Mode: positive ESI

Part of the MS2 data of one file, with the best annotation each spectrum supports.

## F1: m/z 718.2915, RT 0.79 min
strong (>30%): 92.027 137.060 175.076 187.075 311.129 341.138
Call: Fragment formulas: 341.138 C20H21O5+, 311.129 C19H19O4+, 187.075 C12H11O2+, 175.076 C11H11O2+, 137.060 C8H9O2+. Likely formula C32H44O17 ([M+NH4]+, ion C32H48NO17+).

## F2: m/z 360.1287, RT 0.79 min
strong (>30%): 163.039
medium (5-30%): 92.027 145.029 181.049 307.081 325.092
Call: Ion formula C15H22NO9+; adduct and structure open. This ion alone may not settle the call.

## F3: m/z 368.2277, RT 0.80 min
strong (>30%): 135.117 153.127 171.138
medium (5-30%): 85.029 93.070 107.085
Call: Likely formula C16H30O8 ([M+NH4]+, ion C16H34NO8+).

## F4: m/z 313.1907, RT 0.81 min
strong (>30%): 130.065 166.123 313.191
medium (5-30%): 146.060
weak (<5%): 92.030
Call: Ion formula C19H25N2O2+; adduct and structure open.

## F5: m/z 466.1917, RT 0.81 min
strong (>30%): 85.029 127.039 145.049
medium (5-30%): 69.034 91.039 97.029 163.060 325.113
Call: Peaks explained: 145.049 C6H9O4+, 127.039 C6H7O3+, 97.029 C5H5O2+, 85.029 C4H5O2+. Likely formula C19H28O12 ([M+NH4]+, ion C19H32NO12+). Class: Organooxygen compounds.

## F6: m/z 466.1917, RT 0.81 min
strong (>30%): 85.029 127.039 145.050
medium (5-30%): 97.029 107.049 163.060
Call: Assigned ions: 145.050 C6H9O4+, 85.029 C4H5O2+. Likely formula C19H28O12 ([M+NH4]+, ion C19H32NO12+).

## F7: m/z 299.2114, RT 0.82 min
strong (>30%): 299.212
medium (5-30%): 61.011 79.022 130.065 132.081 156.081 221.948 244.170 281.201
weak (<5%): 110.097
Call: Ion formula C19H27N2O+; adduct and structure open.

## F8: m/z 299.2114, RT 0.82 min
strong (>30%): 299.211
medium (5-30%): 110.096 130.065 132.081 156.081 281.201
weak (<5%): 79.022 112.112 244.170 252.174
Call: Ion formula C19H27N2O+; adduct and structure open.

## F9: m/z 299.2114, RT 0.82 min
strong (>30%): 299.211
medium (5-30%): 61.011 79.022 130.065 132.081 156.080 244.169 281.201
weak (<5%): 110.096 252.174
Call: Likely formula C19H26N2O ([M+H]+, ion C19H27N2O+).
Structure candidates for C19H26N2O [M+H]+, most likely first: CCC1CNCCC1CCC(O)c1ccnc2ccccc12: 37%; CCC12CCCN(CCC3(O)C(=Nc4ccccc43)CC1)C2: 3%; other: 60%

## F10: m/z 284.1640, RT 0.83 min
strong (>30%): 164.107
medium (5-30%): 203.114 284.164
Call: Likely formula C18H21NO2 ([M+H]+, ion C18H22NO2+).

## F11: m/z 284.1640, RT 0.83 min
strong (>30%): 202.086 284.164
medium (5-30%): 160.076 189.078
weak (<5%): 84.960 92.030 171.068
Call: Ion formula C18H22NO2+; adduct and structure open.

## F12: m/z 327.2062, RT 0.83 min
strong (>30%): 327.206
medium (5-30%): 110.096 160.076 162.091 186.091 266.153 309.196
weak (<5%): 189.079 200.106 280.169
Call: Ion formula C20H27N2O2+; adduct and structure open. Class: Quinolines and derivatives.

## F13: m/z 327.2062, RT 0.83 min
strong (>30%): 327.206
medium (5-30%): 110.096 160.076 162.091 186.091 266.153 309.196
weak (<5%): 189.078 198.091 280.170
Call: Main product ions: 309.196 C20H25N2O+, 160.076 C10H10NO+. Ion formula C20H27N2O2+; adduct and structure open.

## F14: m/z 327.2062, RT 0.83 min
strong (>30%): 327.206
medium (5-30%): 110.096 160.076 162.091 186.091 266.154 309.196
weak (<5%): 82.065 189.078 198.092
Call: Fragment formulas: 309.196 C20H25N2O+, 160.076 C10H10NO+. Ion formula C20H27N2O2+; adduct and structure open.

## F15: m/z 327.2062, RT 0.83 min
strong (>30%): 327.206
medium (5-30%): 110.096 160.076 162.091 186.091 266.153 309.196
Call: Likely formula C20H26N2O2 ([M+H]+, ion C20H27N2O2+).
Structure candidates for C20H26N2O2 [M+H]+, most likely first: hydroquinidine, CCC1CN2CCC1CC2C(O)c1ccnc2ccc(OC)cc12: 22%; C=CC1CNCCC1CCC(O)c1ccnc2ccc(OC)cc12: 12%; CC=CC1CCN(C)C(C(O)c2ccnc3ccc(OC)cc23)C1: 3%; other: 63%

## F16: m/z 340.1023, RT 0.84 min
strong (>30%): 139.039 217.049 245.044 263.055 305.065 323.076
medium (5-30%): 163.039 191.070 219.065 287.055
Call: Ion formula C15H18NO8+; adduct and structure open.

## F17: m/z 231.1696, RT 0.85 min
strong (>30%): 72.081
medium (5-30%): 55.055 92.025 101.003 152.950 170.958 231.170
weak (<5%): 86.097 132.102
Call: Likely formula C11H22N2O3 ([M+H]+, ion C11H23N2O3+).
Structure candidates for C11H22N2O3 [M+H]+, most likely first: Valylleucine, CC(C)CC(NC(=O)C(N)C(C)C)C(=O)O: 8%; ValylIsoleucine, CCC(C)C(NC(=O)C(N)C(C)C)C(=O)O: 5%; other: 87%

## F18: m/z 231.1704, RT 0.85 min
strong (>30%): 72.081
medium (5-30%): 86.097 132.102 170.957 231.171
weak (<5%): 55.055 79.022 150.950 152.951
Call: Likely formula C11H22N2O3 ([M+H]+, ion C11H23N2O3+). Class: Carboxylic acids and derivatives.
Structure candidates for C11H22N2O3 [M+H]+, most likely first: Valylleucine, CC(C)CC(NC(=O)C(N)C(C)C)C(=O)O: 8%; ValylIsoleucine, CCC(C)C(NC(=O)C(N)C(C)C)C(=O)O: 5%; other: 87%

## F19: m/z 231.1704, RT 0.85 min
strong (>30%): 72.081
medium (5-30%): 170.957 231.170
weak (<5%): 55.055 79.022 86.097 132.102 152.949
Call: Likely formula C11H22N2O3 ([M+H]+, ion C11H23N2O3+).
Structure candidates for C11H22N2O3 [M+H]+, most likely first: Valylleucine, CC(C)CC(NC(=O)C(N)C(C)C)C(=O)O: 8%; ValylIsoleucine, CCC(C)C(NC(=O)C(N)C(C)C)C(=O)O: 5%; other: 87%

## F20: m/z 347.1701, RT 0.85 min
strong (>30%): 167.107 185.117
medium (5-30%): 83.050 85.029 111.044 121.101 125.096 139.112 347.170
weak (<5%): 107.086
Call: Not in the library, but it fragments like icariside B5 (CC1=CC(=O)CC(C)(C)C1(O)CCC(C)OC1OC(CO)C(O)C(O)C1O) offset by -42.0470 = -C3H6. (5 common, 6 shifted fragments) Ion C16H27O8+, neutral C16H26O8. The formula is firmer than the structure.

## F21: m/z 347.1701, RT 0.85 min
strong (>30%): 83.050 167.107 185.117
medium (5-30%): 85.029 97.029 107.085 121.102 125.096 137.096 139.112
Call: Likely formula C16H26O8 ([M+H]+, ion C16H27O8+).

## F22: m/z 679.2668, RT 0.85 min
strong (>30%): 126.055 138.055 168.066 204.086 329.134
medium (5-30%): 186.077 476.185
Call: Formula C27H42N4O16, ion [M+H]+. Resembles (NAG)(anNAM)-Ae (CC(=O)NC1C(OC2C3COC(O3)C(NC(C)=O)C2OC(C)C(=O)NC(C)C(=O)NC(CCC(=O)O)C(=O)O)OC(CO)C(O)C1O) but not peak for peak; possibly an isomer.

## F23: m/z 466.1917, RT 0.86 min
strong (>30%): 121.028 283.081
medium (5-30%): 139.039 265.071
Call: Fragments: 139.039 C7H7O3+, 121.028 C7H5O2+. Ion formula C19H32NO12+; adduct and structure open.

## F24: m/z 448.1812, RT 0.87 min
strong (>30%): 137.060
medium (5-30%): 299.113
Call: Ion formula C19H30NO11+; adduct and structure open.

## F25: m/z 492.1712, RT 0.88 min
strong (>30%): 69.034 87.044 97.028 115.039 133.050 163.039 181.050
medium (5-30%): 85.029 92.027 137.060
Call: Ion formula C20H30NO13+; adduct and structure open.

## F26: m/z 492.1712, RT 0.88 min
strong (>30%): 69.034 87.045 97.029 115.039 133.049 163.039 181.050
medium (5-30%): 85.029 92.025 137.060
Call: Main product ions: 181.050 C9H9O4+, 163.039 C9H7O3+, 133.049 C5H9O4+, 115.039 C5H7O3+. Ion formula C20H30NO13+; adduct and structure open. Class: Organooxygen compounds.

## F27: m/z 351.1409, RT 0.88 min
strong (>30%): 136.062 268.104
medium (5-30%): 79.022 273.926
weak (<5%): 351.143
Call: Peaks explained: 268.104 C10H14N5O4+, 136.062 C5H6N5+. Likely formula C14H18N6O5 ([M+H]+, ion C14H19N6O5+). Class: Purine nucleosides.
Structure candidates for C14H18N6O5 [M+H]+, most likely first: C=CCNC(=O)OCC1OC(n2cnc3c(N)ncnc32)C(O)C1O (in silico): 9%; O=C(Nc1ncnc2c1ncn2C1OC(CO)C(O)C1O)NC1CC1 (in silico): 4%; other: 87%

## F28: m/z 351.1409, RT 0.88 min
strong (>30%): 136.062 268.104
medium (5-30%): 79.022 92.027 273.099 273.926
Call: Likely formula C14H18N6O5 ([M+H]+, ion C14H19N6O5+). Class: Purine nucleosides.
Structure candidates for C14H18N6O5 [M+H]+, most likely first: C=CCNC(=O)OCC1OC(n2cnc3c(N)ncnc32)C(O)C1O (in silico): 9%; O=C(Nc1ncnc2c1ncn2C1OC(CO)C(O)C1O)NC1CC1 (in silico): 4%; other: 87%

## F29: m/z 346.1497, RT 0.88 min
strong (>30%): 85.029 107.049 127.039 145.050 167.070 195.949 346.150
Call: Ion formula C15H24NO8+; adduct and structure open.

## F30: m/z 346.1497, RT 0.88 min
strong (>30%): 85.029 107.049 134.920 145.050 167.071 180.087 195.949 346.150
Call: Ion formula C15H24NO8+; adduct and structure open.

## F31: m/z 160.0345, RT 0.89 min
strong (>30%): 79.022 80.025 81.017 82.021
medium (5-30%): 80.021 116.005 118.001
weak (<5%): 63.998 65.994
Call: Not annotated.

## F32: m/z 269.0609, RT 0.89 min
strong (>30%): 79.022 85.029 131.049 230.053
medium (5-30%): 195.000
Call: Unassigned.

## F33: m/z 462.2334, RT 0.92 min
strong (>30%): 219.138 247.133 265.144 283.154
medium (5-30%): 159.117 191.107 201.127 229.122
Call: Assigned ions: 283.154 C15H23O5+, 265.144 C15H21O4+, 247.133 C15H19O3+. Ion formula C21H36NO10+; adduct and structure open.

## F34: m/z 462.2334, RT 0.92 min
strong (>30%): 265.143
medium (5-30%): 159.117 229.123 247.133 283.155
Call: Likely formula C21H32O10 ([M+NH4]+, ion C21H36NO10+).

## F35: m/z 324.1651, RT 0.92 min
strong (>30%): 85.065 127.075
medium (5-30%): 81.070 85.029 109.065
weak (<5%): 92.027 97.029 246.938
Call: Ion formula C13H26NO8+; adduct and structure open.

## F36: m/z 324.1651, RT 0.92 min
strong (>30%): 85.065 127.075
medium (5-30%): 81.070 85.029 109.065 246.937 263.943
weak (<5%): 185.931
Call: Likely formula C13H22O8 ([M+NH4]+, ion C13H26NO8+).

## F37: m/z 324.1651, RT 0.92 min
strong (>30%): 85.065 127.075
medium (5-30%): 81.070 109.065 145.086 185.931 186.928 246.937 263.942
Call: Assigned ions: 145.086 C7H13O3+, 127.075 C7H11O2+, 85.065 C5H9O+. Likely formula C13H22O8 ([M+NH4]+, ion C13H26NO8+).

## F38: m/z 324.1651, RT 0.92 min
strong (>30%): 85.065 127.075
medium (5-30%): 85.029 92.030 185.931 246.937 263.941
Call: Fragment formulas: 127.075 C7H11O2+, 85.065 C5H9O+, 85.029 C4H5O2+. Likely formula C13H22O8 ([M+NH4]+, ion C13H26NO8+).
